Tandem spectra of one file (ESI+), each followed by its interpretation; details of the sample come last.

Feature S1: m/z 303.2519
285.221 <142>
271.129 <70>
257.226 <477>
207.138 <80>
201.163 <97> "C15H21+"
161.133 <74> "C12H17+"
149.132 <121> "C11H17+"
133.101 <96> "C10H13+"
123.117 <126> "C9H15+"
113.132 <101> "C8H17+"
109.101 <148> "C8H13+"
103.039 <134> "C4H7O3+"
95.086 <129> "C7H11+"
85.101 <329> "C6H13+"
80.948 <97>
71.086 <999> "C5H11+"
69.969 <68>
57.070 <911> "C4H9+"
Call: Likely formula C17H34O4 ([M+H]+, ion C17H35O4+). Estimated probability 0.93. Observed at 1232 s.

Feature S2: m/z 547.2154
547.216 <53> "C27H40NaO6S2+ precursor"
483.252 <34>
389.211 <391>
325.249 <55> "C21H34NaO+"
216.923 <31>
207.135 <56> "C11H20NaO2+"
180.993 <138> "C6H6NaO3S+"
133.086 <30>
117.031 <999> "C6H6NaO+"
116.023 <192> "C6H5NaO+•"
89.060 <50>
Call: Likely formula C27H40O6S2 ([M+Na]+, ion C27H40NaO6S2+). Estimated probability 0.98. Observed at 1228 s.
Ranked candidates for C27H40O6S2 [M+Na]+: diphenyl pentadecane-1,1-disulfonate, CCCCCCCCCCCCCCC(S(=O)(=O)Oc1ccccc1)S(=O)(=O)Oc1ccccc1: 49%; not listed: 51%

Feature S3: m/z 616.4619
177.112 <105> "C8H17O4+"
141.164 <36>
133.086 <568> "C6H13O3+"
117.091 <43> "C6H13O2+"
99.117 <23> "C7H15+"
89.060 <999> "C4H9O2+"
87.044 <72> "C4H7O2+"
85.101 <182> "C6H13+"
73.065 <40> "C4H9O+"
71.086 <161> "C5H11+"
59.049 <41> "C3H7O+"
57.070 <129> "C4H9+"
Call: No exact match. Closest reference: Polidocanol, CCCCCCCCCCCCOCCOCCOCCOCCOCCOCCOCCOCCOCCO ([M+NH4]+ 600.4681), shifted by +15.9949 (+O). (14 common, 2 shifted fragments) Likely C30H62O11, observed as [M+NH4]+. Reads as an extra oxygen (hydroxylated or oxidized form). The link is tentative. Observed at 1182 s.

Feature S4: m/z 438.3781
312.128 <23>
240.027 <46>
239.148 <261> "C10H23O6+"
195.123 <55> "C8H19O5+"
177.112 <106>
151.096 <55> "C6H15O4+"
133.086 <749>
127.148 <33>
113.132 <27>
107.070 <38>
103.039 <29>
99.117 <65> "C7H15+"
97.101 <23>
89.060 <999>
85.101 <307> "C6H13+"
80.948 <28>
71.086 <385> "C5H11+"
57.070 <403> "C4H9+"
Call: Likely formula C23H48O6 ([M+NH4]+, ion C23H52NO6+). Class: Organooxygen compounds. Estimated probability 0.97. Observed at 1241 s.
Ranked candidates for C23H48O6 [M+NH4]+: 2-[2-[2-[2-(2-tridecoxyethoxy)ethoxy]ethoxy]ethoxy]ethanol, CCCCCCCCCCCCCOCCOCCOCCOCCOCCO: 30%; not listed: 70%

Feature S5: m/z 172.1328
172.133 <102> "C9H18NO2+ precursor"
158.079 <98>
158.017 <31>
155.107 <265> "C9H15O2+"
140.068 <45>
139.980 <23>
137.096 <78> "C9H13O+"
119.086 <81> "C9H11+"
109.101 <999> "C8H13+"
96.042 <21>
95.086 <51> "C7H11+"
93.070 <23>
83.086 <42> "C6H11+"
81.070 <26>
71.049 <29>
67.054 <326> "C5H7+"
Call: Composition C9H18NO2+; not identified further. Estimated probability 1.00. Observed at 1231 s.

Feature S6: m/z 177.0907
177.091 <999> "C11H13O2+ precursor"
159.117 <13>
149.060 <419> "C9H9O2+"
149.024 <15>
147.080 <594> "C10H11O+"
136.052 <17>
135.044 <14>
129.070 <45> "C10H9+"
121.101 <15>
119.085 <627> "C9H11+"
117.070 <18>
91.054 <46> "C7H7+"
Call: Composition C11H13O2+; not identified further. Estimated probability 1.00. Observed at 1177 s.

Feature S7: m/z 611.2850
611.286 <999> "C35H39N4O6+ precursor"
579.261 <25>
567.296 <699> "C34H39N4O4+"
565.280 <173> "C34H37N4O4+"
551.265 <101> "C33H35N4O4+"
538.257 <455> "C34H36NO5+"
537.250 <107> "C32H33N4O4+"
535.268 <17>
494.266 <65>
466.235 <30>
465.227 <52>
311.126 <16>
133.086 <22>
89.060 <32>
59.049 <14>
Call: Likely formula C35H38N4O6 ([M+H]+, ion C35H39N4O6+). Class: Tetrapyrroles and derivatives. Estimated probability 0.94. Observed at 1186 s.
Ranked candidates for C35H38N4O6 [M+H]+: CCC1c2cc3[nH]c4c(c3C)C(=O)C(C(=O)O)c4c3nc(cc4[nH]c(cc(n2)C1C)c(C(C)=O)c4C)C(C)C3CCC(=O)OC: 13%; C=Cc1c(C)c2cc3nc(c(CC(=O)O)c4[nH]c(c(C)c5nc(cc1[nH]2)C(C)=C5CC)c(C)c4C(=O)O)C(CCC(=O)O)C3C: 7%; C=Cc1c(C)c2cc3nc(c(CC(=O)OC)c4nc(cc5[nH]c(cc1[nH]2)c(C)c5CC)C(C)=C4C(=O)O)C(CCC(=O)O)C3C: 5%; C=CC1=C(C)c2cc3nc(c(CC(=O)O)c4[nH]c(cc5[nH]c(cc1n2)c(C)c5CC)c(C)c4C(=O)O)C(CCC(=O)O)C3CC: 4%; CCC1=C(C)C2=NC1=CC1=NC(=C(CC(=O)O)C3=NC(=CC4=NC(=C2)C(CC)=C4C)C(C)C3CCC(=O)OC)C(C(=O)O)=C1C (in silico): 3%; not listed: 68%

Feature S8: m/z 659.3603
659.361 <999> "C31H56NaO13+ precursor"
501.230 <203> "C22H38NaO11+"
497.308 <528> "C25H46NaO8+"
487.215 <74> "C21H36NaO11+"
479.297 <28> "C25H44NaO7+"
339.177 <55> "C16H28NaO6+"
329.084 <49> "C12H18NaO9+"
325.161 <49>
311.126 <24>
207.884 <18>
203.053 <44> "C6H12NaO6+"
185.042 <12>
145.050 <16>
127.039 <23> "C6H7O3+"
85.101 <23> "C6H13+"
85.028 <28> "C4H5O2+"
71.086 <59> "C5H11+"
57.070 <19>
Call: Likely formula C31H56O13 ([M+Na]+, ion C31H56NaO13+). Class: Saccharolipids. Estimated probability 1.00. Observed at 1202 s.

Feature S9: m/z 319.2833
305.016 <49>
293.016 <39>
275.007 <80>
207.970 <36>
151.096 <127> "C6H15O4+"
133.086 <99>
107.070 <43> "C4H11O3+"
89.060 <999>
85.101 <182> "C6H13+"
73.065 <22> "C4H9O+"
71.086 <269> "C5H11+"
57.070 <337> "C4H9+"
Call: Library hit: Triethylene Glycol Monododecyl Ether; C18H38O4; [M+H]+; CCCCCCCCCCCCOCCOCCOCCO. Chain, branch and double-bond positions are not determined. Observed at 1250 s.

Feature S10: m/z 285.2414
271.226 <450>
217.195 <413> "C16H25+"
207.211 <360>
161.132 <318>
137.133 <306> "C10H17+"
135.117 <420> "C10H15+"
123.117 <477> "C9H15+"
121.101 <415> "C9H13+"
111.117 <585> "C8H15+"
109.101 <839> "C8H13+"
99.081 <355>
97.101 <947> "C7H13+"
95.086 <999> "C7H11+"
85.065 <378> "C5H9O+"
83.086 <844> "C6H11+"
81.070 <737> "C6H9+"
71.086 <328> "C5H11+"
69.070 <728> "C5H9+"
Call: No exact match. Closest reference: Methyl 12-hydroxyoctadecanoate, CCCCCCC(O)CCCCCCCCCCC(=O)OC ([M+H]+ 315.2894), shifted by -30.0470 (-C2H6). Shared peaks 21, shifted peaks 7. Formula C17H32O3, [M+H]+. The scaffold is a hypothesis. Observed at 1163 s.

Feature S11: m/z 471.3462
471.345 <439> "C30H47O4+ precursor"
435.324 <187> "C30H43O2+"
407.330 <215> "C29H43O+"
219.174 <517> "C15H23O+"
215.179 <197> "C16H23+"
203.180 <215> "C15H23+"
201.164 <999> "C15H21+"
191.179 <187> "C14H23+"
189.164 <423> "C14H21+"
187.148 <242> "C14H19+"
177.163 <207> "C13H21+"
175.148 <299> "C13H19+"
161.132 <234> "C12H17+"
133.101 <237> "C10H13+"
119.085 <229> "C9H11+"
109.101 <304> "C8H13+"
95.085 <297> "C7H11+"
89.060 <338>
Call: Likely formula C30H46O4 ([M+H]+, ion C30H47O4+). Class: Prenol lipids. Estimated probability 0.82. Observed at 1191 s.
Ranked candidates: CC1(C)CCC2(C(=O)O)CCC3(C)C(=CCC4C5(C)CCC(=O)C(C)(CO)C5CCC43C)C2C1 as [M+H]+: 8%; C=C(C)C1CCC2(C(=O)O)CCC3(C)C(CCC4C5(C)CCC(=O)C(C)(C)C5C(O)CC43C)C12 as [M+H]+: 7%; Asiatic Acid, CC1CCC2(C(=O)O)CCC3(C)C(=CCC4C5(C)CC(O)C(O)C(C)(CO)C5CCC43C)C2C1C as [M+H-H2O]+: 3%; not listed: 82%

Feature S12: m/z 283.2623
251.046 <552>
247.242 <415> "C18H31+"
171.024 <784>
149.132 <602> "C11H17+"
135.117 <590> "C10H15+"
121.101 <642> "C9H13+"
114.961 <803>
111.117 <365> "C8H15+"
109.101 <486> "C8H13+"
97.101 <865> "C7H13+"
95.086 <523> "C7H11+"
89.060 <421>
85.101 <443> "C6H13+"
83.085 <755> "C6H11+"
81.070 <640> "C6H9+"
71.086 <714> "C5H11+"
69.070 <737> "C5H9+"
57.070 <999> "C4H9+"
Call: Composition C18H35O2+; not identified further. Estimated probability 1.00. Observed at 1212 s.

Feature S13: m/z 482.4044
450.467 <50>
392.424 <51>
283.175 <102> "C12H27O7+"
195.123 <33>
177.112 <149>
133.086 <688>
125.133 <23>
113.132 <59> "C8H17+"
111.117 <38>
107.070 <29>
99.117 <66> "C7H15+"
89.060 <999>
87.044 <24>
85.101 <369> "C6H13+"
71.086 <515> "C5H11+"
69.070 <38>
59.049 <26>
57.070 <421> "C4H9+"
Call: Likely formula C25H52O7 ([M+NH4]+, ion C25H56NO7+). Class: Organooxygen compounds. Estimated probability 0.98. Observed at 1229 s.
Ranked candidates for C25H52O7 [M+NH4]+: CCCCCCCCCCCCCOCCOCCOCCOCCOCCOCCO: 30%; CC(C)CCCCCCCCCCOCCOCCOCCOCCOCCOCCO: 11%; not listed: 59%

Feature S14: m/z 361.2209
361.219 <30> "C18H33O7+ precursor"
185.081 <481> "C9H13O4+"
157.013 <89> "C6H5O5+"
129.018 <999> "C5H5O4+"
57.070 <21> "C4H9+"
Call: C18H32O7, seen as [M+H]+. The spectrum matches Tributyl citrate, CCCCOC(=O)CC(O)(CC(=O)OCCCC)C(=O)OCCCC (MSI level 2). Belongs to Carboxylic acids and derivatives. Observed at 1181 s.

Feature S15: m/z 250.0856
250.086 <251> "C16H12NO2+ precursor"
232.075 <999> "C16H10NO+"
222.091 <51> "C15H12NO+"
218.045 <86>
204.081 <99> "C15H10N+"
105.034 <205> "C7H5O+"
Call: Likely formula C16H11NO2 ([M+H]+, ion C16H12NO2+). Estimated probability 0.97. Observed at 1217 s.
Ranked candidates for C16H11NO2 [M+H]+: 2-Cyano-3,3-diphenylacrylic acid, N#CC(C(=O)O)=C(c1ccccc1)c1ccccc1: 34%; not listed: 66%

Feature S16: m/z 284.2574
269.994 <279>
249.221 <189> "C17H29O+"
239.237 <205> "C16H31O+"
231.210 <251> "C17H27+"
221.227 <98> "C16H29+"
141.127 <999> "C9H17O+"
135.117 <97> "C10H15+"
133.101 <114> "C10H13+"
123.117 <255> "C9H15+"
111.117 <110> "C8H15+"
109.101 <312> "C8H13+"
97.101 <223> "C7H13+"
95.085 <271> "C7H11+"
83.085 <266> "C6H11+"
81.070 <281> "C6H9+"
71.086 <249> "C5H11+"
69.070 <196> "C5H9+"
57.070 <364> "C4H9+"
Call: Composition C17H34NO2+; not identified further. Estimated probability 0.99. Observed at 1166 s.

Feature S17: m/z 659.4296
213.127 <81> "C15H17O+"
161.096 <73> "C11H13O+"
157.101 <76> "C12H13+"
149.096 <95> "C10H13O+"
147.080 <113> "C10H11O+"
145.101 <72> "C11H13+"
135.080 <80> "C9H11O+"
133.101 <65> "C10H13+"
133.086 <129>
121.101 <83> "C9H13+"
119.086 <111> "C9H11+"
109.101 <999> "C8H13+"
107.086 <73> "C8H11+"
89.060 <245>
85.101 <81>
71.086 <97>
67.054 <71> "C5H7+"
57.070 <90>
Call: Formula C42H58O6, ion [M+H]+. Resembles Fucoxanthin (CC(=O)OC1CC(C)(C)C(=C=CC(C)=CC=CC(C)=CC=CC=C(C)C=CC=C(C)C(=O)CC23OC2(C)CC(O)CC3(C)C)C(C)(O)C1) but not peak for peak; possibly an isomer. Observed at 1228 s.

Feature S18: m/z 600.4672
177.112 <90> "C8H17O4+"
169.195 <21> "C12H25+"
133.086 <491> "C6H13O3+"
121.086 <27>
117.091 <66> "C6H13O2+"
113.133 <29> "C8H17+"
111.117 <23> "C8H15+"
107.070 <24> "C4H11O3+"
99.117 <59> "C7H15+"
97.101 <29> "C7H13+"
89.060 <999> "C4H9O2+"
87.044 <61> "C4H7O2+"
85.101 <195> "C6H13+"
83.086 <24> "C6H11+"
73.065 <91> "C4H9O+"
71.086 <256> "C5H11+"
57.070 <244> "C4H9+"
Call: C30H62O10, seen as [M+NH4]+. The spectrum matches Polidocanol, CCCCCCCCCCCCOCCOCCOCCOCCOCCOCCOCCOCCOCCO (MSI level 2). Branching and double-bond position are not determined by this spectrum. Observed at 1243 s.

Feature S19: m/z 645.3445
645.345 <999> "C30H54NaO13+ precursor"
487.214 <282> "C21H36NaO11+"
483.292 <549> "C24H44NaO8+"
465.282 <30> "C24H42NaO7+"
329.084 <45> "C12H18NaO9+"
325.161 <97> "C15H26NaO6+"
203.052 <40> "C6H12NaO6+"
185.042 <16>
145.049 <14>
141.127 <16>
127.039 <23> "C6H7O3+"
113.132 <18>
85.028 <23> "C4H5O2+"
71.086 <58> "C5H11+"
57.070 <24> "C4H9+"
Call: Likely formula C30H54O13 ([M+Na]+, ion C30H54NaO13+). Class: Saccharolipids. Estimated probability 0.99. Observed at 1185 s.

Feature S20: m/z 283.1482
283.152 <20> "C12H28O3PS+ precursor"
265.195 <22>
171.024 <992> "C4H12O3PS+"
132.972 <23>
114.961 <999> "H4O3PS+"
109.101 <26>
89.060 <45>
83.085 <27>
57.070 <97> "C4H9+"
Call: Likely formula C12H27O3PS ([M+H]+, ion C12H28O3PS+). Estimated probability 0.96. Observed at 1171 s.
Ranked candidates for C12H27O3PS [M+H]+: CCCCOP(=S)(OCCCC)OCCCC: 12%; 1-[butoxy(butylsulfanyl)phosphoryl]oxybutane, CCCCOP(=O)(OCCCC)SCCCC: 10%; CC(C)COP(=O)(OCC(C)C)SCC(C)C: 5%; not listed: 73%

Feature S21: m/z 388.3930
388.393 <999> "C27H50N+ precursor"
296.331 <188> "C20H42N+"
91.054 <196> "C7H7+"
58.065 <63> "C3H8N+"
Call: [M]+ of C27H50N: N-Benzyldimethylstearyl ammonium, CCCCCCCCCCCCCCCCCC[N+](C)(C)Cc1ccccc1, or an isomer much like it. Class: Benzene and substituted derivatives. Estimated probability 0.97. Observed at 1174 s.
Ranked candidates for C27H50N [M]+: N-Benzyldimethylstearyl ammonium, CCCCCCCCCCCCCCCCCC[N+](C)(C)Cc1ccccc1: 97%; not listed: 3%

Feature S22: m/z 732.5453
240.027 <50>
177.112 <75> "C8H17O4+"
133.086 <404> "C6H13O3+"
131.070 <22>
117.091 <80> "C6H13O2+"
113.132 <24>
111.117 <23>
107.070 <34>
99.117 <29>
97.101 <21>
89.060 <999> "C4H9O2+"
87.044 <114> "C4H7O2+"
85.101 <195> "C6H13+"
73.065 <97> "C4H9O+"
71.086 <243> "C5H11+"
59.049 <28>
57.070 <235> "C4H9+"
Call: Likely formula C36H74O13 ([M+NH4]+, ion C36H78NO13+). Class: Organooxygen compounds. Estimated probability 0.91. Observed at 1241 s.
Ranked candidates for C36H74O13 [M+NH4]+: CCCCCCCCCCCCOCCOCCOCCOCCOCCOCCOCCOCCOCCOCCOCCOCCO: 46%; not listed: 54%

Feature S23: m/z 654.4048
311.126 <32>
299.185 <67> "C16H27O5+"
285.170 <49> "C15H25O5+"
240.027 <165>
155.143 <166> "C10H19O+"
141.127 <118> "C9H17O+"
137.133 <52> "C10H17+"
133.086 <39>
127.148 <139> "C9H19+"
127.039 <176> "C6H7O3+"
123.117 <40> "C9H15+"
113.132 <147> "C8H17+"
97.029 <42> "C5H5O2+"
89.060 <147> "C4H9O2+"
85.101 <341> "C6H13+"
71.086 <999> "C5H11+"
69.034 <37>
57.070 <419> "C4H9+"
Call: Likely formula C31H56O13 ([M+NH4]+, ion C31H60NO13+). Class: Saccharolipids. Estimated probability 0.98. Observed at 1203 s.

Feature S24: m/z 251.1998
251.200 <368> "C16H27O2+ precursor"
233.190 <299> "C16H25O+"
223.146 <138>
223.075 <225>
215.179 <104> "C16H23+"
195.114 <554>
195.081 <220>
191.179 <999> "C14H23+"
167.085 <163>
153.128 <122> "C10H17O+"
137.132 <120> "C10H17+"
135.117 <106> "C10H15+"
123.117 <120> "C9H15+"
109.101 <241> "C8H13+"
107.085 <102> "C8H11+"
95.085 <244> "C7H11+"
81.070 <127> "C6H9+"
69.070 <98> "C5H9+"
Call: Likely formula C16H26O2 ([M+H]+, ion C16H27O2+). Estimated probability 0.96. Observed at 1168 s.
Ranked candidates for C16H26O2 [M+H]+: Sclareolide, CC1(C)CCCC2(C)C1CCC1(C)OC(=O)CC12: 35%; CC1CCC2=C(CCCC2(C)C)C1(C)CC(=O)O: 6%; CC1CCC2C(C)(C)CCCC23OC(=O)CC13C: 5%; CC1CCC2C(C)(C)CCCC23CC(=O)OC13C: 5%; CC1CC2C(C)(C)CCCC2(C)C2CC(=O)OC12: 4%; not listed: 45%

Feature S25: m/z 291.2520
276.987 <68>
273.220 <136>
249.185 <359>
245.226 <69>
209.117 <123>
153.055 <126>
151.096 <122> "C6H15O4+"
149.132 <80> "C11H17+"
137.132 <265> "C10H17+"
133.086 <114>
123.117 <86> "C9H15+"
109.101 <128> "C8H13+"
95.085 <181> "C7H11+"
89.060 <999>
85.101 <309> "C6H13+"
81.070 <112> "C6H9+"
71.086 <310> "C5H11+"
57.070 <345> "C4H9+"
Call: Likely formula C16H34O4 ([M+H]+, ion C16H35O4+). Class: Organooxygen compounds. Estimated probability 0.97. Observed at 1196 s.
Ranked candidates for C16H34O4 [M+H]+: 2-[2-(2-decoxyethoxy)ethoxy]ethanol, CCCCCCCCCCOCCOCCOCCO: 49%; not listed: 51%

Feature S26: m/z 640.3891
285.169 <97> "C15H25O5+"
141.127 <268> "C9H17O+"
127.039 <134> "C6H7O3+"
123.117 <69> "C9H15+"
113.132 <295> "C8H17+"
97.028 <39>
71.086 <999> "C5H11+"
69.033 <33>
57.070 <466> "C4H9+"
Call: Likely formula C30H54O13 ([M+NH4]+, ion C30H58NO13+). Class: Saccharolipids. Estimated probability 0.95. Observed at 1185 s.

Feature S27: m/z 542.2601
240.028 <98>
209.226 <76> "C15H29+"
209.146 <58>
153.164 <71> "C11H21+"
139.148 <117> "C10H19+"
125.132 <249> "C9H17+"
111.117 <646> "C8H15+"
97.101 <999> "C7H13+"
95.086 <48> "C7H11+"
95.049 <130> "C6H7O+"
89.060 <51>
85.101 <191> "C6H13+"
83.086 <904> "C6H11+"
81.070 <46> "C6H9+"
71.086 <270> "C5H11+"
69.070 <749> "C5H9+"
57.070 <450> "C4H9+"
55.054 <139> "C4H7+"
Call: Likely formula C27H40O6S2 ([M+NH4]+, ion C27H44NO6S2+). Another ion of the same compound would help confirm this. Estimated probability 0.91. Observed at 1226 s.

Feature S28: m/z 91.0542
91.054 <999> "C7H7+ precursor"
74.961 <23>
73.084 <29>
65.039 <102> "C5H5+"
55.055 <22>
52.914 <19>
Call: Composition C7H7+; not identified further. Estimated probability 0.93. Observed at 1195 s.

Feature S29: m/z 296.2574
279.231 <215> "C18H31O2+"
261.220 <134> "C18H29O+"
251.236 <121> "C17H31O+"
183.138 <265> "C11H19O2+"
169.159 <112> "C11H21O+"
153.127 <60> "C10H17O+"
141.127 <999> "C9H17O+"
139.112 <99> "C9H15O+"
135.117 <76> "C10H15+"
123.117 <219> "C9H15+"
123.080 <92> "C8H11O+"
121.101 <258> "C9H13+"
95.085 <92> "C7H11+"
81.070 <299> "C6H9+"
71.086 <466> "C5H11+"
69.070 <71> "C5H9+"
67.054 <157> "C5H7+"
57.070 <375> "C4H9+"
Call: Composition C18H34NO2+; not identified further. Estimated probability 1.00. Observed at 1164 s.

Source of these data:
Instrument: Q Exactive HF
Sample metadata: setting: river, Luxembourg monitoring; method: LC-HRMS Q Exactive HF, positive mode; material: river surface water; extract: solid-phase extraction (HLB disk), acetonitrile/water 10:90
Project: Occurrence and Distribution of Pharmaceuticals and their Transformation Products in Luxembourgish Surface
